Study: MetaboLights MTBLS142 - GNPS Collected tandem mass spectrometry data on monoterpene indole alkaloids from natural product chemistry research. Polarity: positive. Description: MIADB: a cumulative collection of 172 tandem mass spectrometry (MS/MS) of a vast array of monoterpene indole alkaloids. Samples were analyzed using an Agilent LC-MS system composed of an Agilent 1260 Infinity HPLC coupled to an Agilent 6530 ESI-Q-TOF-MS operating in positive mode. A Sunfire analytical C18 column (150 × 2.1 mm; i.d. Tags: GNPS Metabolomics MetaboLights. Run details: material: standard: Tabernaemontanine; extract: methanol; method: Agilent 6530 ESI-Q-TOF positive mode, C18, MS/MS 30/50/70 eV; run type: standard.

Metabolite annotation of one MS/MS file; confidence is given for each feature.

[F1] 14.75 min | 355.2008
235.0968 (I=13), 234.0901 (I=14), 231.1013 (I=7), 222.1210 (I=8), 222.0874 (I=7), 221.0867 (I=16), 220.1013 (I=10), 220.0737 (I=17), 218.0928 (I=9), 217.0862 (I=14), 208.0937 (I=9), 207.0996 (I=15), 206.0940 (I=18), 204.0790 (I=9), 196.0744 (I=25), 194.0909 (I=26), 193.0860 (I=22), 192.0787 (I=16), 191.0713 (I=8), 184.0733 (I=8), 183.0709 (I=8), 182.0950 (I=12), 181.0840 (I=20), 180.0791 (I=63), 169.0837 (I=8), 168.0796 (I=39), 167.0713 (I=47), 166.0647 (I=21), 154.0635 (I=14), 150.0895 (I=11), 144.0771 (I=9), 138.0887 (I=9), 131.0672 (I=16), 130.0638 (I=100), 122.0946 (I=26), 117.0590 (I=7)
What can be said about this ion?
[M+H]+, C21H26N2O3, C1C(=O)c2[nH]c3ccccc3c2CC2C(C(=O)OC)C1C(CC)CN2C, Tabernaemontanine [level 2] Regioisomers cannot be ruled out by MS2. Belongs to Alkaloids and derivatives / Vobasan alkaloids.
Annotated peaks: 122.0946: C8H12N+ | 130.0638: C9H8N+ indolylmethyl (quinolinium) | 150.0895: C9H12NO+ | 154.0635: C11H8N+ | 166.0647: C12H8N+ (C9H19NO3 lost) | 167.0713: C9H11O3+ (C12H16N2 lost) | 168.0796: C12H10N+ (C9H17NO3 lost) | 180.0791: C13H10N+ (C8H17NO3 lost) | 182.0950: C13H12N+ (C8H15NO3 lost) | 191.0713: C11H11O3+ (C10H16N2 lost) | 193.0860: C11H13O3+ (C10H14N2 lost) | 196.0744: C13H10NO+ (C8H17NO2 lost) | 207.0996: C12H15O3+ (C9H12N2 lost) | 217.0862: C13H13O3+ (C8H14N2 lost) | 231.1013: C14H15O3+ (C7H12N2 lost)

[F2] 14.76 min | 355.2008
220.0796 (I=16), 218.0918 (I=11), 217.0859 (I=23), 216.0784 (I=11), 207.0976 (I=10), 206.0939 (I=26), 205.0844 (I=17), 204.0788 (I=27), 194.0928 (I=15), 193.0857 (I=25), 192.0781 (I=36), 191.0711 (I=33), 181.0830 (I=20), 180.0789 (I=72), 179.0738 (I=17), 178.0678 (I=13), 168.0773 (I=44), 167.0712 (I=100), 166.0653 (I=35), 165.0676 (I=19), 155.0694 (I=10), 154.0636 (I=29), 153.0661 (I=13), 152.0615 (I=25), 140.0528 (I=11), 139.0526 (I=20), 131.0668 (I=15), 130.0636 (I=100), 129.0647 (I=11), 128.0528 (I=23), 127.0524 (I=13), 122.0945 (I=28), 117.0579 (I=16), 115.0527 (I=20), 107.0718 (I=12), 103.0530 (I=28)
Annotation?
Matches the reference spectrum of Tabernaemontanine. Formula C21H26N2O3, ion [M+H]+, structure CCC1CN(C)C2Cc3c([nH]c4ccccc34)C(=O)CC1C2C(=O)OC. A positional isomer or stereoisomer could give the same spectrum. Belongs to Alkaloids and derivatives > Vobasan alkaloids.
Annotated peaks: 103.0530: C8H7+ | 107.0718: C4H11O3+ | 115.0527: C9H7+ | 129.0647: C5H9N2O2+ | 130.0636: C9H8N+ indolylmethyl (quinolinium) | 139.0526: C11H7+ | 153.0661: C7H9N2O2+ | 154.0636: C11H8N+ | 166.0653: C12H8N+ (C9H19NO3 lost) | 167.0712: C9H11O3+ (C12H16N2 lost) | 180.0789: C13H10N+ (C8H17NO3 lost) | 191.0711: C11H11O3+ (C10H16N2 lost) | 193.0857: C11H13O3+ (C10H14N2 lost) | 205.0844: C12H13O3+ (C9H14N2 lost) | 217.0859: C13H13O3+ (C8H14N2 lost)

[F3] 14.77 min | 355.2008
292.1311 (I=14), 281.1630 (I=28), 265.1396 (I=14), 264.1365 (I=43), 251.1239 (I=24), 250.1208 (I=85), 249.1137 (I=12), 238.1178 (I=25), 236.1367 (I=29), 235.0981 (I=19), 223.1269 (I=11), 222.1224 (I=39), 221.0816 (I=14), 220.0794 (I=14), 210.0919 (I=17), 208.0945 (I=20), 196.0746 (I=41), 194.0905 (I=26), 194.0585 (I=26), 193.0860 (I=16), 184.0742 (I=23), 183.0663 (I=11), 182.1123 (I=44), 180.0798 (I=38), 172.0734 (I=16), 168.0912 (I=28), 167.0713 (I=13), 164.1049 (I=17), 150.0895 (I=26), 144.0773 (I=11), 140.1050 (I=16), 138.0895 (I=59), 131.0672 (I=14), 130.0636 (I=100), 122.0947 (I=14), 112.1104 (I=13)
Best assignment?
C21H26N2O3, seen as [M+H]+. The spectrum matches Tabernaemontanine, CCC1CN(C)C2Cc3c([nH]c4ccccc34)C(=O)CC1C2C(=O)OC (MSI level 2). (Alkaloids and derivatives / Vobasan alkaloids).
Annotated peaks: 112.1104: C7H14N+ | 122.0947: C8H12N+ | 130.0636: C9H8N+ indolylmethyl (quinolinium) | 138.0895: C8H12NO+ | 150.0895: C9H12NO+ | 167.0713: C9H11O3+ (C12H16N2 lost) | 180.0798: C13H10N+ (C8H17NO3 lost) | 184.0742: C12H10NO+ (C9H17NO2 lost) | 193.0860: C11H13O3+ (C10H14N2 lost) | 194.0585: C13H8NO+ (C8H19NO2 lost) | 196.0746: C13H10NO+ (C8H17NO2 lost) | 208.0945: C11H14NO3+ (C10H13N lost) | 210.0919: C14H12NO+ (C7H15NO2 lost) | 250.1208: C17H16NO+ (C4H11NO2 lost) | 264.1365: C18H18NO+ (C3H9NO2 lost) | 281.1630: C18H21N2O+ (C3H6O2 lost) | 292.1311: C19H18NO2+ (C2H9NO lost)
